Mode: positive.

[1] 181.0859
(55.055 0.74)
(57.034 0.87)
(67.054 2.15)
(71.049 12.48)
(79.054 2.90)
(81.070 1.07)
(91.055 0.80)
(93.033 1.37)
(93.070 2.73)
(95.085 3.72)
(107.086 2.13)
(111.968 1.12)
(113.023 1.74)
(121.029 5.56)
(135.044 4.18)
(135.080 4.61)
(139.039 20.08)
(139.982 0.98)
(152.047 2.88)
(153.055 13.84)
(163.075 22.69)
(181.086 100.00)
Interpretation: Ion C10H13O3+, likely [M+H]+ of C10H12O3; structure open.
Possible structures for C10H12O3 [M+H]+ (probability): 1-(2,4-Dihydroxyphenyl)-1-butanone, CCCC(=O)c1ccc(O)cc1O (0.07); 4-hydroxy-6-[(E)-pent-1-enyl]pyran-2-one, CCCC=Cc1cc(O)cc(=O)o1 (0.05); none of these (0.88)
Fragment ions: 181.086: C10H13O3+ (precursor); 163.075: C10H11O2+; 153.055: C8H9O3+; 152.047: C8H8O3+•; 139.039: C7H7O3+; 135.080: C9H11O+; 135.044: C8H7O2+; 121.029: C7H5O2+; 113.023: C5H5O3+; 107.086: C8H11+; 95.085: C7H11+; 93.070: C7H9+; 93.033: C6H5O+; 81.070: C6H9+; 79.054: C6H7+; 71.049: C4H7O+; 67.054: C5H7+

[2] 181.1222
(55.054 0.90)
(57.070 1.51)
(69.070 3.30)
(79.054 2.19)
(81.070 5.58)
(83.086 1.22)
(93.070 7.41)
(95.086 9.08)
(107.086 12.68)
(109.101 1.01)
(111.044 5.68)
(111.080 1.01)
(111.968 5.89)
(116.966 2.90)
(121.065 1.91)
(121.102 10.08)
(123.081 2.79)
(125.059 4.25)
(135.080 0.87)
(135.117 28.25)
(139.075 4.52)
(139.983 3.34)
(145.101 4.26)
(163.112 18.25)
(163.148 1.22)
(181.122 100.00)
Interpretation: Dihydroactinidiolide, C11H16O2, [M+H]+, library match (level 2). SMILES O=C1C=C2C(C)(C)CCCC2(C)O1. Class: Benzofurans.
Fragment ions: 181.122: C11H17O2+ (precursor); 163.112: C11H15O+; 145.101: C11H13+; 139.075: C8H11O2+; 135.117: C10H15+; 125.059: C7H9O2+; 123.081: C8H11O+; 121.102: C9H13+; 121.065: C8H9O+; 111.044: C6H7O2+; 109.101: C8H13+; 107.086: C8H11+; 95.086: C7H11+; 93.070: C7H9+; 83.086: C6H11+; 81.070: C6H9+; 79.054: C6H7+; 69.070: C5H9+; 57.070: C4H9+; 55.054: C4H7+

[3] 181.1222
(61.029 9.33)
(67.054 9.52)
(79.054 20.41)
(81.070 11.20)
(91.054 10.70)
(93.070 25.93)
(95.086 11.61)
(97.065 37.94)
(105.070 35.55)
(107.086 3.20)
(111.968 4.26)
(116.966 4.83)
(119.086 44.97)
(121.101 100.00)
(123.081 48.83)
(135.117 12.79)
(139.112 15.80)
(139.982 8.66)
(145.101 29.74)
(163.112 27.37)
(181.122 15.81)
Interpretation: Composition C11H17O2+; not identified further.
Fragment ions: 181.122: C11H17O2+ (precursor); 163.112: C11H15O+; 145.101: C11H13+; 139.112: C9H15O+; 135.117: C10H15+; 123.081: C8H11O+; 121.101: C9H13+; 119.086: C9H11+; 105.070: C8H9+; 97.065: C6H9O+; 95.086: C7H11+; 93.070: C7H9+; 91.054: C7H7+; 81.070: C6H9+; 79.054: C6H7+; 67.054: C5H7+; 61.029: C2H5O2+

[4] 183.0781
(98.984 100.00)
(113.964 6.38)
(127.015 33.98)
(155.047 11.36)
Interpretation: Best structure, with high confidence: Triethyl phosphate, CCOP(=O)(OCC)OCC (C6H15O4P, [M+H]+).
Possible structures for C6H15O4P [M+H]+ (probability): Triethyl phosphate, CCOP(=O)(OCC)OCC (0.97); none of these (0.03)
Fragment ions: 155.047: C4H12O4P+; 127.015: C2H8O4P+; 98.984: H4O4P+

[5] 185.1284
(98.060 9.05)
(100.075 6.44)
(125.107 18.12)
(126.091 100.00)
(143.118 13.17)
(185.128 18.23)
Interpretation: Composition C9H17N2O2+; not identified further.
Fragment ions: 185.128: C9H17N2O2+ (precursor); 143.118: C7H15N2O+; 126.091: C7H12NO+; 125.107: C7H13N2+; 100.075: C5H10NO+; 98.060: C5H8NO+

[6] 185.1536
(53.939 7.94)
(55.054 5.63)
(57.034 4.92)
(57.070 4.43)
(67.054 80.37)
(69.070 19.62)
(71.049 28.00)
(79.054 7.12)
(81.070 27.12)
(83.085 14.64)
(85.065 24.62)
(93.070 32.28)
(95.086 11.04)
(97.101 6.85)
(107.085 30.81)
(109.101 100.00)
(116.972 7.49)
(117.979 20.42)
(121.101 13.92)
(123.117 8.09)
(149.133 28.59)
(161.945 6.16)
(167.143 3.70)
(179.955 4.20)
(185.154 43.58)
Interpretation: Ion C11H21O2+, likely [M+H]+ of C11H20O2; structure open.
Fragment ions: 185.154: C11H21O2+ (precursor); 149.133: C11H17+; 123.117: C9H15+; 121.101: C9H13+; 109.101: C8H13+; 107.085: C8H11+; 97.101: C7H13+; 95.086: C7H11+; 93.070: C7H9+; 85.065: C5H9O+; 83.085: C6H11+; 81.070: C6H9+; 79.054: C6H7+; 71.049: C4H7O+; 69.070: C5H9+; 67.054: C5H7+; 57.070: C4H9+; 57.034: C3H5O+; 55.054: C4H7+

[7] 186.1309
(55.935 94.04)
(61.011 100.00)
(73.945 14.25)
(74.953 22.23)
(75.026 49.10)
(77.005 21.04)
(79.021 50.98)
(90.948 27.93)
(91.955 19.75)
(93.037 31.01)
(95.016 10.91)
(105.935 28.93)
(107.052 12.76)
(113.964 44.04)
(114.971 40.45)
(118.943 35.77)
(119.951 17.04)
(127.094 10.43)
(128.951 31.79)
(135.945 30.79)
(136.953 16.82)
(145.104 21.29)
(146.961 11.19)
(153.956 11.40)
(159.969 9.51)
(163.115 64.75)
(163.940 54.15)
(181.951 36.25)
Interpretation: No confident match or formula.

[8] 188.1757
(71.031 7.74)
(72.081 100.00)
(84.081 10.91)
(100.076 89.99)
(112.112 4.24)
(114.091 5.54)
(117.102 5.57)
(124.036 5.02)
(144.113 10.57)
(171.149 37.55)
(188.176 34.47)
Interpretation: N1-Acetylspermidine, C9H21N3O, [M+H]+, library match (level 2). SMILES N(CCCNCCCCN)C(C)=O. Compound class: Carboximidic acids and derivatives.
Fragment ions: 188.176: C9H22N3O+ (precursor); 171.149: C9H19N2O+; 117.102: C5H13N2O+ (piece *NCCCNC(C)=O); 114.091: C6H12NO+; 112.112: C7H14N+; 100.076: C5H10NO+ (piece *CCCNC(C)=O); 84.081: C5H10N+; 72.081: C4H10N+ (piece *CCCCN)

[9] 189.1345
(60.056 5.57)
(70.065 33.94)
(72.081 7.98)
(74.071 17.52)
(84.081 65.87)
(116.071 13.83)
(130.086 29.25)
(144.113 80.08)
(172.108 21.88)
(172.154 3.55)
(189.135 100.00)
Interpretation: Formula C7H16N4O2, ion [M+H]+. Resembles Homoarginine (N=C(N)NCCCCC(N)C(=O)O) but not peak for peak; possibly an isomer. Class: Carboxylic acids and derivatives.
Fragment ions: 189.135: C7H17N4O2+ (precursor); 172.108: C7H14N3O2+; 144.113: C6H14N3O+; 130.086: C6H12NO2+; 84.081: C5H10N+

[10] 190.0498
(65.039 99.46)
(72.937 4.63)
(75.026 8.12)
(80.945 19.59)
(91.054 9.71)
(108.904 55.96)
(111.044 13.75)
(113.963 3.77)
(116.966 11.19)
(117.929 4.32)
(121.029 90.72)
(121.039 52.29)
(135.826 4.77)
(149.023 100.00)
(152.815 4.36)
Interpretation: Composition C10H8NO3+; not identified further.
Fragment ions: 149.023: C8H5O3+; 121.029: C7H5O2+; 91.054: C7H7+; 65.039: C5H5+

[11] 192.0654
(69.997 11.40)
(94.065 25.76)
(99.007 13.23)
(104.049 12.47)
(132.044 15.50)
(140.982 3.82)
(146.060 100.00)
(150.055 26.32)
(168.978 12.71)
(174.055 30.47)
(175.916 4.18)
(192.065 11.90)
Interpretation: Ion C10H10NO3+, likely [M+H]+ of C10H9NO3; structure open.
Fragment ions: 192.065: C10H10NO3+ (precursor); 174.055: C10H8NO2+; 150.055: C8H8NO2+; 146.060: C9H8NO+; 132.044: C8H6NO+; 104.049: C7H6N+; 99.007: C4H3O3+; 94.065: C6H8N+

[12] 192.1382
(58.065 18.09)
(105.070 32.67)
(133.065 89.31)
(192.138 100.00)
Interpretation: Composition C12H18NO+; not identified further.
Possible structures for C12H18NO [M]+ (probability): (4-acetylphenyl)methyl-trimethylazanium, CC(=O)c1ccc(C[N+](C)(C)C)cc1 (0.30); none of these (0.70)
Fragment ions: 192.138: C12H18NO+ (precursor); 133.065: C9H9O+; 105.070: C8H9+; 58.065: C3H8N+

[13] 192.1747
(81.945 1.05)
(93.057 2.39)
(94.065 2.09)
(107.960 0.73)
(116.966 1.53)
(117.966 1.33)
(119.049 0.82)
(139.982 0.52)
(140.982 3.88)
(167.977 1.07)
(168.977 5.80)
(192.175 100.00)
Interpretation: No annotation.

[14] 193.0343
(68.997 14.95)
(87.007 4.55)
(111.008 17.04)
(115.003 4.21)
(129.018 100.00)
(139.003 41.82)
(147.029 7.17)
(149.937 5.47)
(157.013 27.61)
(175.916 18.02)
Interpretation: Putatively Citric acid (C6H8O7, [M+H]+): C(=O)(O)C(O)(CC(=O)O)CC(=O)O.
Fragment ions: 157.013: C6H5O5+; 147.029: C5H7O5+; 129.018: C5H5O4+; 115.003: C4H3O4+; 111.008: C5H3O3+; 87.007: C3H3O3+; 68.997: C3HO2+

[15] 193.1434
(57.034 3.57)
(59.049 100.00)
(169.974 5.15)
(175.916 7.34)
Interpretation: Ion C9H21O4+, likely [M+H]+ of C9H20O4; structure open. Class: Organooxygen compounds.
Possible structures for C9H20O4 [M+H]+ (probability): 2-[2-(2-hydroxypropoxy)propoxy]propan-1-ol, CC(O)COC(C)COC(C)CO (0.34); 3-[3-(3-hydroxypropoxy)propoxy]propan-1-ol, OCCCOCCCOCCCO (0.28); 1-[2-(2-hydroxypropoxy)propoxy]propan-2-ol, CC(O)COCC(C)OCC(C)O (0.05); none of these (0.33)
Fragment ions: 59.049: C3H7O+

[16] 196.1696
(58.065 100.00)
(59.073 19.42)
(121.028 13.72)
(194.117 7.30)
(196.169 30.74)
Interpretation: Composition C12H22NO+; not identified further.
Possible structures for C12H21NO [M+H]+ (probability): 2-butylidene-5-[(dimethylamino)methyl]cyclopentan-1-one, CCCC=C1CCC(CN(C)C)C1=O (0.11); CC(C)C=C1CCC(CN(C)C)C1=O (0.08); CCC(C)=C1CCC(CN(C)C)C1=O (0.05); none of these (0.76)
Fragment ions: 196.169: C12H22NO+ (precursor); 58.065: C3H8N+

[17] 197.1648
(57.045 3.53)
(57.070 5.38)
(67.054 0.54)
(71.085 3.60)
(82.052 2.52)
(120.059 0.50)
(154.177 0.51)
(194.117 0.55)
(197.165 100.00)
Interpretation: Composition C11H21N2O+; not identified further.
Fragment ions: 197.165: C11H21N2O+ (precursor); 71.085: C5H11+; 67.054: C5H7+; 57.070: C4H9+; 57.045: C2H5N2+

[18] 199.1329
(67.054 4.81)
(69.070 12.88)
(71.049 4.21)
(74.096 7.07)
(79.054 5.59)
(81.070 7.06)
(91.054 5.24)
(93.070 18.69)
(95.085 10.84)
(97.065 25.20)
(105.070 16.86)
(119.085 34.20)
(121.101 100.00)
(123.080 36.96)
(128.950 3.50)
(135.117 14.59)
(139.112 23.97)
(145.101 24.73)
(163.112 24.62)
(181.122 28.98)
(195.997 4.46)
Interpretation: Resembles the [M+H]+ spectrum of 3-hydroxy-8-undecenoic acid (CCC=CCCCCC(O)CC(=O)O, m/z 201.1485); the precursor differs by -H2. Ion C11H19O3+, neutral C11H18O3. The link is tentative.
Fragment ions: 181.122: C11H17O2+; 163.112: C11H15O+; 145.101: C11H13+; 139.112: C9H15O+; 135.117: C10H15+; 123.080: C8H11O+; 121.101: C9H13+; 119.085: C9H11+; 105.070: C8H9+; 97.065: C6H9O+; 95.085: C7H11+; 93.070: C7H9+; 91.054: C7H7+; 81.070: C6H9+; 79.054: C6H7+; 71.049: C4H7O+; 69.070: C5H9+; 67.054: C5H7+

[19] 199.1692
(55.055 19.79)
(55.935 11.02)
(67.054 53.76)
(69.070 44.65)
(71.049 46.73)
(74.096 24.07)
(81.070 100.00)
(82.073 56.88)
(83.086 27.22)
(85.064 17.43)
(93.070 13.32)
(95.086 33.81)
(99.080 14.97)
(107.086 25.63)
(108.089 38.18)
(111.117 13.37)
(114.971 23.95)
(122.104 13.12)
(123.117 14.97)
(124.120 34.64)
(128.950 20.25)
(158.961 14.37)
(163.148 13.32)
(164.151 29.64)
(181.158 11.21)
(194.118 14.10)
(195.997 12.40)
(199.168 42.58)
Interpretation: Ion C12H23O2+, likely [M+H]+ of C12H22O2; structure open.
Fragment ions: 199.168: C12H23O2+ (precursor); 181.158: C12H21O+; 163.148: C12H19+; 123.117: C9H15+; 111.117: C8H15+; 107.086: C8H11+; 99.080: C6H11O+; 95.086: C7H11+; 93.070: C7H9+; 85.064: C5H9O+; 83.086: C6H11+; 81.070: C6H9+; 71.049: C4H7O+; 69.070: C5H9+; 67.054: C5H7+; 55.055: C4H7+

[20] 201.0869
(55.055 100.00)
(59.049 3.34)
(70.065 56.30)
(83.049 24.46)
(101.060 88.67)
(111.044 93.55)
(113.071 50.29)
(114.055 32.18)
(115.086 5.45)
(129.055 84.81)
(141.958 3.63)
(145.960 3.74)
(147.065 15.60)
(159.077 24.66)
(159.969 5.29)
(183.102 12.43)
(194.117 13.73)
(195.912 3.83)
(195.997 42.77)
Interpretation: Composition C8H13N2O4+; not identified further.
Possible structures for C8H14N2O5 [M+H-H2O]+ (probability): CC(=O)NC(CCCNC(=O)O)C(=O)O (in silico) (0.12); none of these (0.88)
Fragment ions: 159.077: C6H11N2O3+; 147.065: C6H11O4+; 129.055: C6H9O3+; 115.086: C5H11N2O+; 114.055: C5H8NO2+; 113.071: C5H9N2O+; 111.044: C6H7O2+; 101.060: C5H9O2+; 83.049: C5H7O+; 70.065: C4H8N+; 55.055: C4H7+
